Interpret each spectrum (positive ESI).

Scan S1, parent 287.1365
strong (>30%): 100.0763 [C5H10NO+]
medium (5-30%): 241.0974 215.1256 188.0684 [C9H11NNaO2+] 170.1178 [C9H16NO2+] 99.0922 [C5H11N2+]
weak (<5%): 269.1865 269.1288 125.0964
Best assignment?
Likely formula C14H20N2O3 ([M+Na]+, ion C14H20N2NaO3+). Class: Carboxylic acids and derivatives. Confidence 0.92. Retention time: 3.9 min.

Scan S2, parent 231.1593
strong (>30%): 213.1486 [C12H21O3+] 195.1382 [C12H19O2+] 177.1276 [C12H17O+] 159.1169 [C12H15+] 149.1327 [C11H17+] 135.1170 [C10H15+] 97.0653 [C6H9O+] 95.0861 [C7H11+] 93.0705 [C7H9+] 81.0706 [C6H9+]
medium (5-30%): 213.1152 167.1431 [C11H19O+] 149.0964 [C10H13O+] 147.1170 [C11H15+] 133.1014 [C10H13+] 131.0858 [C10H11+] 125.0964 [C8H13O+] 121.1015 [C9H13+] 117.0703 [C9H9+] 109.1016 [C8H13+] 107.0860 [C8H11+] 105.0704 [C8H9+] 97.1017 [C7H13+] 91.0548 [C7H7+] 85.0655 [C5H9O+] 83.0862 [C6H11+] 83.0498 [C5H7O+] 79.0549 [C6H7+]
What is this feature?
Likely formula C12H22O4 ([M+H]+, ion C12H23O4+). Confidence 0.84. Retention time: 3.9 min.
Candidates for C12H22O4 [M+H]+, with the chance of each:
- Dodecanedioic acid, O=C(O)CCCCCCCCCCC(=O)O: 0.26
- other: 0.74

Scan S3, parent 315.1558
strong (>30%): 269.1502 [C13H21N2O4+] 184.0608 [C8H10NO4+] 183.0768 [C8H11N2O3+] 166.0501 [C8H8NO3+] 140.0708 [C7H10NO2+] 138.0552 [C7H8NO2+] 86.0971 [C5H12N+]
medium (5-30%): 297.2186 297.0870 251.1393 [C13H19N2O3+] 225.1238 [C11H17N2O3+] 201.1240 [C9H17N2O3+] 201.0874 [C8H13N2O4+] 157.0610 [C6H9N2O3+] 156.1386 [C9H18NO+] 156.1023 [C8H14NO2+] 156.0658 [C7H10NO3+] 140.0346 [C6H6NO3+] 116.0710 [C5H10NO2+] 112.0398 [C5H6NO2+] 84.0815 [C5H10N+]
weak (<5%): 297.1837 271.1656 [C13H23N2O4+] 269.0924 138.0909 130.0869 [C6H12NO2+] 110.0606 [C6H8NO+] 84.0450 [C4H6NO+]
Best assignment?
Composition C14H23N2O6+; not identified further. Class: Carboxylic acids and derivatives. Confidence 0.99. Retention time: 3.9 min.

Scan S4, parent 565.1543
strong (>30%): 529.1350 [C26H25O12+] 511.1242 [C26H23O11+] 499.1244 [C25H23O11+] 481.1135 [C25H21O10+] 433.0923 [C24H17O8+] 427.1029 [C22H19O9+] 409.0923 391.0816 379.0816 361.0708 349.0710 337.0711 [C19H13O6+] 325.0709 [C18H13O6+] 295.0604 [C17H11O5+]
medium (5-30%): 547.1453 493.1142 [C26H21O10+] 475.1075 [C19H23O14+] 463.1021 [C25H19O9+] 445.0920 [C25H17O8+] 415.0818 [C24H15O7+] 403.0822 [C23H15O7+] 373.0712 363.0870 351.0861 321.0762 307.0599 [C18H11O5+] 116.0710 84.0814
Which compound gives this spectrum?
Neutral formula C26H28O14 ([M+H]+); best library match Isoschaftoside, SMILES c1(O)c(C2OCC(O)C(O)C2O)c(O)c(C2OC(CO)C(O)C(O)C2O)c2oc(-c3ccc(O)cc3)cc(=O)c12. The spectrum does not separate it from Schaftoside (O=c1cc(-c2ccc(O)cc2)oc2c(C3OCC(O)C(O)C3O)c(O)c(C3OC(CO)C(O)C(O)C3O)c(O)c12). Compound class: Phenylpropanoids and polyketides / Flavonoids. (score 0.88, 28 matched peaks). Retention time: 3.9 min.

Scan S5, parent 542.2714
strong (>30%): 349.1972 [C15H29N2O7+] 236.1130 [C9H18NO6+]
medium (5-30%): 542.2719 [C25H40N3O10+ precursor] 377.1921 [C16H29N2O8+] 331.1864 [C15H27N2O6+] 218.1025 [C9H16NO5+] 215.1393 [C10H19N2O3+] 187.1443 [C9H19N2O2+] 132.0658 [C5H10NO3+] 117.0550 [C5H9O3+] 86.0971 [C5H12N+]
weak (<5%): 359.1817 263.1238 246.0973 200.0920 190.1076 99.0446 [C5H7O2+]
Annotation?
Likely formula C25H39N3O10 ([M+H]+, ion C25H40N3O10+). Class: Carboxylic acids and derivatives. Confidence 0.99. Retention time: 3.9 min.
Candidates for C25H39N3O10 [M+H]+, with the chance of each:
- CCC(C)C(NC(=O)C(NCC(=O)C(O)C(O)C(O)CO)C(C)O)C(=O)NC(Cc1ccccc1)C(=O)O (in silico): 0.08
- CC(C)CC(NC(=O)C(NCC(=O)C(O)C(O)C(O)CO)C(C)O)C(=O)NC(Cc1ccccc1)C(=O)O (in silico): 0.07
- other: 0.85

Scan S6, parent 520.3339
strong (>30%): 133.0862 [C6H13O3+] 89.0604 [C4H9O2+]
medium (5-30%): 503.3065 [C22H47O12+] 177.1124 [C8H17O4+] 87.0447 [C4H7O2+]
weak (<5%): 221.1386 [C10H21O5+] 175.0968 [C8H15O4+] 131.0705 [C6H11O3+]
What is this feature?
Level 2: undecaethylene glycol | C22H46O12 | [M+NH4]+ | C(CO)OCCOCCOCCOCCOCCOCCOCCOCCOCCOCCO. Belongs to Organic oxygen compounds / Organooxygen compounds. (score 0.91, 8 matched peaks). Retention time: 3.9 min.

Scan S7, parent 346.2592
strong (>30%): 346.2590 [C18H36NO5+ precursor]
medium (5-30%): 328.2480 [C18H34NO4+] 310.2379 [C18H32NO3+] 292.2273 [C18H30NO2+]
weak (<5%): 328.2110 311.1032 274.2165 [C18H28NO+] 270.2065 [C15H28NO3+] 187.1438 184.1333 [C10H18NO2+] 182.1541 [C11H20NO+] 181.0614 172.1336 [C9H18NO2+] 164.1439 [C11H18N+] 158.1176 [C8H16NO2+] 153.0660 139.0505 121.1017 [C9H13+] 120.0813 [C8H10N+] 116.0710 [C5H10NO2+] 111.0558 109.1017 [C8H13+] 102.0921 [C5H12NO+] 95.0862 [C7H11+] 93.0705 [C7H9+] 86.0971 [C5H12N+] 84.0815 [C5H10N+] 81.0705 [C6H9+]
Identity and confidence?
Likely formula C18H35NO5 ([M+H]+, ion C18H36NO5+). Confidence 0.94. Retention time: 3.9 min.
Candidates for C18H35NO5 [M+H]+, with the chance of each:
- CC1NC(CCC(O)CCCCCCC(O)CC(=O)O)CCC1O: 0.23
- CC1CNC(C)C(O)C(C)(O)COC(=O)C(C)CCCC(C)(O)C1: 0.05
- other: 0.72

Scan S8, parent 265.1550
strong (>30%): 166.0865 [C9H12NO2+] 120.0812 [C8H10N+]
medium (5-30%): 265.1550 [C14H21N2O3+ precursor] 219.1496 [C13H19N2O+] 139.0504 [C6H7N2O2+]
Annotation?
Composition C14H21N2O3+; not identified further. Class: Carboxylic acids and derivatives. Confidence 1.00. Retention time: 3.9 min.

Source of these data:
Species: Mus musculus
Acquired on: Q Exactive
Study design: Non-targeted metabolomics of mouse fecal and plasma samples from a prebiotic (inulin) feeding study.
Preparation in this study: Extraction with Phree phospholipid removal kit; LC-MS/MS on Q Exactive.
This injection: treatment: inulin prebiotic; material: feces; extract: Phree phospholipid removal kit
Data set: Plasma and Fecal Samples
Keywords: metabolomics, plasma
Accession: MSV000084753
